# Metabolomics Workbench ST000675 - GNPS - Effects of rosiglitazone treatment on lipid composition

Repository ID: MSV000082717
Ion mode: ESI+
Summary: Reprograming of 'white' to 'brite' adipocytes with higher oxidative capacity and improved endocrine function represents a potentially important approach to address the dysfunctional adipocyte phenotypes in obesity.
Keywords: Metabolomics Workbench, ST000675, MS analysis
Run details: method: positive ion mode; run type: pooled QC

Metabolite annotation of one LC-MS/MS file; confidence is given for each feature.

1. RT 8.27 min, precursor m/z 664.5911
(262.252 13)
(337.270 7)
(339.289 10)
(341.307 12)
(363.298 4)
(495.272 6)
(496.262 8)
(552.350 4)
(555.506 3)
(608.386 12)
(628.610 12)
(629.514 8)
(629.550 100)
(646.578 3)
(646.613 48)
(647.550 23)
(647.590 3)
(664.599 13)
Tentative composition C41H78NO5+.
Fragment ions: 262.252: C18H32N+ | 339.289: C21H39O3+ | 341.307: C21H41O3+ | 629.550: C41H73O4+ loss of H2O + NH3

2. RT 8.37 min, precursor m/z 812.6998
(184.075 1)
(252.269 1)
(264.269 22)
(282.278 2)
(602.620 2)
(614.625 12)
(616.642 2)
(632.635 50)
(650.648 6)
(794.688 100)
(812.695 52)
Likely formula C48H93NO8 ([M+H]+, ion C48H94NO8+). Estimated probability 1.00.
Fragment ions: 264.269: C18H34N+ | 614.625: C42H80NO+ | 632.635: C42H82NO2+ | 650.648: C42H84NO3+ | 794.688: C48H92NO7+ loss of H2O | 812.695: C48H94NO8+ (precursor)

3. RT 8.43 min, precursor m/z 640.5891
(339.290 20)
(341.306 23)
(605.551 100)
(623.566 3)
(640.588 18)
Likely formula C39H74O5 ([M+NH4]+, ion C39H78NO5+). Likely class: Glycerolipids. Estimated probability 1.00.
Fragment ions: 339.290: C21H39O3+ | 341.306: C21H41O3+ | 605.551: C39H73O4+ loss of H2O + NH3 | 640.588: C39H78NO5+ (precursor)

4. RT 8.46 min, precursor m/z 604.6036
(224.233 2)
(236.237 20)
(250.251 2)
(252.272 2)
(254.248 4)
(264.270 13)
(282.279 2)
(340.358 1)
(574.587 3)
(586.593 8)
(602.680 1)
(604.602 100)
Composition C40H78NO2+; not identified further. Estimated probability 0.99.
Fragment ions: 236.237: C16H30N+ | 254.248: C16H32NO+ | 264.270: C18H34N+ | 282.279: C18H36NO+ | 586.593: C40H76NO+ loss of H2O | 604.602: C40H78NO2+ (precursor)

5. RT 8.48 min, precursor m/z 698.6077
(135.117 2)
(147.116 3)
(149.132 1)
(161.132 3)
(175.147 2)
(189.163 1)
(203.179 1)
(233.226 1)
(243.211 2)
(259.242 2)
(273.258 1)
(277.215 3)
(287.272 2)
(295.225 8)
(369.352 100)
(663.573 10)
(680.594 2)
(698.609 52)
Likely formula C45H76O4 ([M+NH4]+, ion C45H80NO4+). Likely class: Steroids and steroid derivatives. Estimated probability 0.99.
Fragment ions: 295.225: C18H31O3+ | 369.352: C27H45+ | 663.573: C45H75O3+ loss of H2O + NH3 | 698.609: C45H80NO4+ (precursor)

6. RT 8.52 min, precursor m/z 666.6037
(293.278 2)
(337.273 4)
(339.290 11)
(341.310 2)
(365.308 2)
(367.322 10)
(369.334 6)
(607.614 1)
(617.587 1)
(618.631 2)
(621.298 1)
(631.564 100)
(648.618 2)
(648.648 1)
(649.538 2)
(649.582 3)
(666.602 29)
Likely formula C41H76O5 ([M+NH4]+, ion C41H80NO5+). Estimated probability 0.98.
Fragment ions: 337.273: C21H37O3+ | 339.290: C21H39O3+ | 367.322: C23H43O3+ | 369.334: C23H45O3+ | 631.564: C41H75O4+ loss of H2O + NH3 | 666.602: C41H80NO5+ (precursor)

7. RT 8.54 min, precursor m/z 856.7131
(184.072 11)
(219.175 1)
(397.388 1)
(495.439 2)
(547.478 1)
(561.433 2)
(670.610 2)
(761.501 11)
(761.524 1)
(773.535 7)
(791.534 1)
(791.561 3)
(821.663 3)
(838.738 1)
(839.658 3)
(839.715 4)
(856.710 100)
[M+H]+ of PC O-42:2, C50H98NO7P (rule-based lipid annotation).
Fragment ions: 184.072: C5H15NO4P+ | 219.175: C15H23O+ | 495.439: C31H59O4+ | 856.710: C50H99NO7P+ (precursor)

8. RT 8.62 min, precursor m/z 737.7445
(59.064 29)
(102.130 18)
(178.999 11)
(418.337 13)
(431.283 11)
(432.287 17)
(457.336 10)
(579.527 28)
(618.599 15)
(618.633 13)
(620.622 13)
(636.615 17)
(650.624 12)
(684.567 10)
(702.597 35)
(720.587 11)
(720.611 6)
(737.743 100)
No confident match or formula.

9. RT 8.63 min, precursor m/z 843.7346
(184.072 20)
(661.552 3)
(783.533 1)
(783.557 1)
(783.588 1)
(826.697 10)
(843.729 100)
Level 3: SM 44:1;O2 | C49H99N2O6P | [M+H]+.
Fragment ions: 661.552: C38H78O6P+ | 843.729: C49H100N2O6P+ (precursor)

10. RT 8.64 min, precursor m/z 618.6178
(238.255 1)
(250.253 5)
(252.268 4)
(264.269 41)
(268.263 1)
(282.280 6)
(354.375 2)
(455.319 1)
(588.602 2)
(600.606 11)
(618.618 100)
Composition C41H80NO2+; not identified further. Estimated probability 1.00.
Fragment ions: 250.253: C17H32N+ | 252.268: C17H34N+ | 264.269: C18H34N+ | 282.280: C18H36NO+ | 354.375: C23H48NO+ | 600.606: C41H78NO+ loss of H2O | 618.618: C41H80NO2+ (precursor)

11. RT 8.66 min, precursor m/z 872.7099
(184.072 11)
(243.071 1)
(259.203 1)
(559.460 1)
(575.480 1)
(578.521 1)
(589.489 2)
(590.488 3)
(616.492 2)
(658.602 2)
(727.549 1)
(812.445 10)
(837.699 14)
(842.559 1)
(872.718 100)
Lipid: PC 42:1 (C50H98NO8P, [M+H]+).
Fragment ions: 575.480: C33H68O5P+ | 590.488: C33H69NO5P+ | 837.699: C50H96NO6P+• | 872.718: C50H99NO8P+ (precursor)

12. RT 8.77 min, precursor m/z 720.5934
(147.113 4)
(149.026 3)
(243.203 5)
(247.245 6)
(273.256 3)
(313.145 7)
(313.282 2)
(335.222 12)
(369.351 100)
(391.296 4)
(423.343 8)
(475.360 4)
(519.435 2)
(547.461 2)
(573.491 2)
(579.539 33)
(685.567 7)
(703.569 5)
Composition C47H78NO4+; not identified further. Estimated probability 0.99.
Fragment ions: 313.145: C19H21O4+ | 335.222: C20H31O4+ | 369.351: C27H45+ | 703.569: C47H75O4+ loss of NH3
